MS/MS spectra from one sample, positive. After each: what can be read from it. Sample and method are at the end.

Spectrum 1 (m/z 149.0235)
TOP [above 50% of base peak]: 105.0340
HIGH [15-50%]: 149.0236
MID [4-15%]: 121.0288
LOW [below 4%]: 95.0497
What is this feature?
The ion is C8H5O3+. (p = 0.99). Eluted at 206 s.
Peak assignments: 149.0236 precursor; 121.0288 C7H5O2+ (CO lost); 105.0340 C7H5O+ (CO2 lost)

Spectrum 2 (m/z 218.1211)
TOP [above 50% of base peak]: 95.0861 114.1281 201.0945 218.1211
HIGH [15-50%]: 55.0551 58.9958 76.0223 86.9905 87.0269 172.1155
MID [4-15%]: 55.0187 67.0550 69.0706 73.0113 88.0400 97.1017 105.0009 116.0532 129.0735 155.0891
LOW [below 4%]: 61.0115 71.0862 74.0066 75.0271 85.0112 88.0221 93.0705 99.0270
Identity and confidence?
C10H20NO2S+; most likely C10H19NO2S as [M+H]+. No structure assigned. (p = 1.00). Eluted at 207 s.
Structure candidates for C10H19NO2S [M+H]+, most likely first: 0.38 2-hexyl-1,3-thiazolidine-4-carboxylic acid, CCCCCCC1NC(C(=O)O)CS1; 0.62 something else
Peak assignments: 218.1211 precursor; 201.0945 C10H17O2S+ (NH3 lost); 172.1155 C9H18NS+ (CH2O2 lost); 155.0891 C9H15S+ (CH5NO2 lost); 129.0735 C7H13S+ (C3H7NO2 lost); 116.0532 C5H10NS+ (C5H10O2 lost); 114.1281 C7H16N+ (C3H4O2S lost); 105.0009 C3H5O2S+ (C7H15N lost); 97.1017 C7H13+ (C3H7NO2S lost); 95.0861 C7H11+ (C3H9NO2S lost); 88.0400 C3H6NO2+ (C7H14S lost); 87.0269 C4H7S+ (C6H13NO2 lost); 86.9905 C3H3OS+ (C7H17NO lost); 76.0223 C2H6NS+ (C8H14O2 lost); 73.0113 C3H5S+ (C7H15NO2 lost); 69.0706 C5H9+ (C5H11NO2S lost); 67.0550 C5H7+ (C5H13NO2S lost); 58.9958 C2H3S+ (C8H17NO2 lost); 55.0551 C4H7+ (C6H13NO2S lost); 55.0187 C3H3O+ (C7H17NOS lost)

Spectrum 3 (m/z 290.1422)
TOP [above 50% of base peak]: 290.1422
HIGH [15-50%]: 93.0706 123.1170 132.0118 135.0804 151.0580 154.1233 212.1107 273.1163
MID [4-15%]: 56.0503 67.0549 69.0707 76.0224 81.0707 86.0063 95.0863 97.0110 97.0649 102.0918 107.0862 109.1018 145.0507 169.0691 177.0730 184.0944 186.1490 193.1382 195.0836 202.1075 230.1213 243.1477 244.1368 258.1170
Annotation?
C13H24NO4S+; most likely C13H23NO4S as [M+H]+. No structure assigned. Likely class: Carboxylic acids and derivatives. (p = 0.94). Eluted at 209 s.
Structure candidates for C13H23NO4S [M+H]+, most likely first: 0.19 COC(=O)CCCCCCCC1NC(C(=O)O)CS1 (in silico); 0.81 something else
Peak assignments: 290.1422 precursor; 273.1163 C13H21O4S+ (NH3 lost); 258.1170 C12H20NO3S+ (CH4O lost); 244.1368 C12H22NO2S+ (CH2O2 lost); 230.1213 C11H20NO2S+ (C2H4O2 lost); 212.1107 C11H18NOS+ (C2H6O3 lost); 202.1075 C9H16NO4+ (C4H8S lost); 195.0836 C11H15OS+ (C2H9NO3 lost); 186.1490 C10H20NO2+ (C3H4O2S lost); 177.0730 C11H13S+ (C2H11NO4 lost); 169.0691 C9H13OS+ (C4H11NO3 lost); 154.1233 C9H16NO+ (C4H8O3S lost); 151.0580 C9H11S+ (C4H13NO4 lost); 145.0507 C6H9O4+ (C7H15NS lost); 135.0804 C9H11O+ (C4H13NO3S lost); 132.0118 C4H6NO2S+ (C9H18O2 lost); 123.1170 C9H15+ (C4H9NO4S lost); 109.1018 C8H13+ (C5H11NO4S lost); 107.0862 C8H11+ (C5H13NO4S lost); 102.0918 C5H12NO+ (C8H12O3S lost); 97.0649 C6H9O+ (C7H15NO3S lost); 97.0110 C5H5S+ (C8H19NO4 lost); 95.0863 C7H11+ (C6H13NO4S lost); 93.0706 C7H9+ (C6H15NO4S lost); 86.0063 C3H4NS+; 81.0707 C6H9+; 76.0224 C2H6NS+; 69.0707 C5H9+; 67.0549 C5H7+; 56.0503 C3H6N+

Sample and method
Source: Homo sapiens
Mass spectrometer: Q Exactive
Method: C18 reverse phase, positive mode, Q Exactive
Material: blood plasma
Extract: methanol-water (4:1)
Clinical group: Alzheimer's disease or chronic illness
Study: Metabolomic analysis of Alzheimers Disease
